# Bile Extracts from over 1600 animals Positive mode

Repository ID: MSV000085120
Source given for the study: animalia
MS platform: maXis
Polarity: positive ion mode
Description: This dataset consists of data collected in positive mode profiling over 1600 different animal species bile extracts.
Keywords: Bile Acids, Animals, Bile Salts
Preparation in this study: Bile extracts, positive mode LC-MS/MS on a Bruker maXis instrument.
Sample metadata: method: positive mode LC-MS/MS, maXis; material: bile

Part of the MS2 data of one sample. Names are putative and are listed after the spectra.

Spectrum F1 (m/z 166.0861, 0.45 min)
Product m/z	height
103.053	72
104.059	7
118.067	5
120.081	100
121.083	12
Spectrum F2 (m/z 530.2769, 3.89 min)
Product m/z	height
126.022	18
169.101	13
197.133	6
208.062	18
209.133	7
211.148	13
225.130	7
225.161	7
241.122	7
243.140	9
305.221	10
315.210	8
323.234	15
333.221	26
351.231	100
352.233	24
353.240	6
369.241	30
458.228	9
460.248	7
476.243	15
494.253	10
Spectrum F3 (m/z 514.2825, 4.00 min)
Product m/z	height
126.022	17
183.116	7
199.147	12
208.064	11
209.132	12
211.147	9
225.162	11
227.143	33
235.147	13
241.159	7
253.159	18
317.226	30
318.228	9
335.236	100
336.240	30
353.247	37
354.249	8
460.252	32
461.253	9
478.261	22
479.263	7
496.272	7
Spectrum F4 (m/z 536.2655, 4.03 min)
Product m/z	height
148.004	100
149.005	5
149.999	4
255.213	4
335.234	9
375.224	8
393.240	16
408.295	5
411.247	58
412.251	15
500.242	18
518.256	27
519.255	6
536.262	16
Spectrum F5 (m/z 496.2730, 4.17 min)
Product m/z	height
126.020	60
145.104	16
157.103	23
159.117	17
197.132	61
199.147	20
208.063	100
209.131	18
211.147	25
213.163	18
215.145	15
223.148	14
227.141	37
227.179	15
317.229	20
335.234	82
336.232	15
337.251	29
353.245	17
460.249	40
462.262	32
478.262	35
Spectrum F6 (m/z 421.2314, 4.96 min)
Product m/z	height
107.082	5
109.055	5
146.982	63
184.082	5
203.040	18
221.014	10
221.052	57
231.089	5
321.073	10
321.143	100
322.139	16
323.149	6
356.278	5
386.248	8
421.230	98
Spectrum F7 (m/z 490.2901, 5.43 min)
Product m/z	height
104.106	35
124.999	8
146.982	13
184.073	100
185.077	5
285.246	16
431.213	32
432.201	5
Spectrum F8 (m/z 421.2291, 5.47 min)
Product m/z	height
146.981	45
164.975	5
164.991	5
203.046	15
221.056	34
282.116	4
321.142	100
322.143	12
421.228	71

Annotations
F1 (166.0861): C9H11NO2, seen as [M+H]+; assigned to Phenylalanine, NC(Cc1ccccc1)C(=O)O. Class: Carboxylic acids and derivatives.
Fragment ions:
- 103.053: C8H7+
- 120.081: C8H10N+ phenylalanine immonium
Possible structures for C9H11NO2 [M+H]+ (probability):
- Phenylalanine, NC(Cc1ccccc1)C(=O)O 0.92
- something else 0.08
F2 (530.2769): Level 3: related to the [M+H]+ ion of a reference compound, CC(CCC(=O)NCCS(=O)(=O)O)C1CCC2C3C(O)CC4CC(=O)CCC4(C)C3CC(O)C12C, with +O (+15.9949 Da). Likely C26H43NO8S, observed as [M+H]+. The scaffold is a hypothesis.
Fragment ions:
- 126.022: C2H8NO3S+
- 169.101: C13H13+
- 197.133: C15H17+
- 208.062: C7H14NO4S+
- 209.133: C16H17+
- 211.148: C16H19+
- 225.130: C13H21OS+
- 243.140: C13H23O2S+
- 333.221: C24H29O+
- 351.231: C24H31O2+
- 369.241: C24H33O3+
- 476.243: C26H38NO5S+
- 494.253: C26H40NO6S+
F3 (514.2825): Ion formula C26H44NO7S+; adduct and structure open. Class: Steroids and steroid derivatives. (p = 1.00).
Fragment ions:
- 126.022: C2H8NO3S+
- 183.116: C14H15+
- 199.147: C15H19+
- 208.064: C7H14NO4S+
- 209.132: C16H17+
- 211.147: C16H19+
- 225.162: C17H21+
- 227.143: C16H19O+
- 235.147: C18H19+
- 241.159: C17H21O+
- 253.159: C18H21O+
- 317.226: C24H29+
- 335.236: C24H31O+
- 353.247: C24H33O2+
- 460.252: C26H38NO4S+
- 478.261: C26H40NO5S+
- 496.272: C26H42NO6S+
F4 (536.2655): [M+Na]+ of C26H43NO7S; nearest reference CC(CCC(=O)NCCS(=O)(=O)O)C1CCC2C3C(O)CC4CC(=O)CCC4(C)C3CC(O)C12C, or a close isomer.
Fragment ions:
- 148.004: C2H7NNaO3S+
- 411.247: C24H36NaO4+
- 536.262: C26H43NNaO7S+ precursor
F5 (496.2730): Ion formula C26H42NO6S+; adduct and structure open. Class: Steroids and steroid derivatives. (p = 1.00).
Fragment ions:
- 145.104: C8H17S+
- 159.117: C12H15+
- 197.132: C15H17+
- 199.147: C15H19+
- 208.063: C7H14NO4S+
- 209.131: C16H17+
- 211.147: C16H19+
- 213.163: C16H21+
- 215.145: C12H23OS+
- 223.148: C17H19+
- 227.141: C16H19O+
- 227.179: C17H23+
- 317.229: C21H33S+
- 335.234: C24H31O+
- 336.232: C23H30NO+
- 337.251: C24H33O+
- 353.245: C24H33O2+
- 460.249: C26H38NO4S+
- 478.262: C26H40NO5S+
F6 (421.2314): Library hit: Tri(butoxyethyl)phosphate; C18H39O7P; [M+Na]+; CCCCOCCOP(=O)(OCCOCCCC)OCCOCCCC. Compound class: Organic acids and derivatives / Organic phosphoric acids and derivatives.
Fragment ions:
- 146.982: C2H5NaO4P+
- 321.143: C12H27NaO6P+
- 421.230: C18H39NaO7P+ precursor
F7 (490.2901): Level 3: C22H46NO7P | [M+Na]+ | LPC 14:0 or isomer. Belongs to lysophosphatidylcholine.
Fragment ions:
- 104.106: C5H14NO+
- 146.982: C2H5NaO4P+
- 431.213: C19H37NaO7P+
F8 (421.2291): Ion C18H39NaO7P+, likely [M+Na]+ of C18H39O7P; structure open. Class: Organic phosphoric acids and derivatives. (p = 0.98).
Fragment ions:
- 146.981: C2H5NaO4P+
- 164.991: C2H7NaO5P+
- 321.142: C12H27NaO6P+
- 421.228: C18H39NaO7P+ precursor
Possible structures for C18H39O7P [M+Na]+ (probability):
- Tri(butoxyethyl)phosphate, CCCCOCCOP(=O)(OCCOCCCC)OCCOCCCC 0.17
- something else 0.83
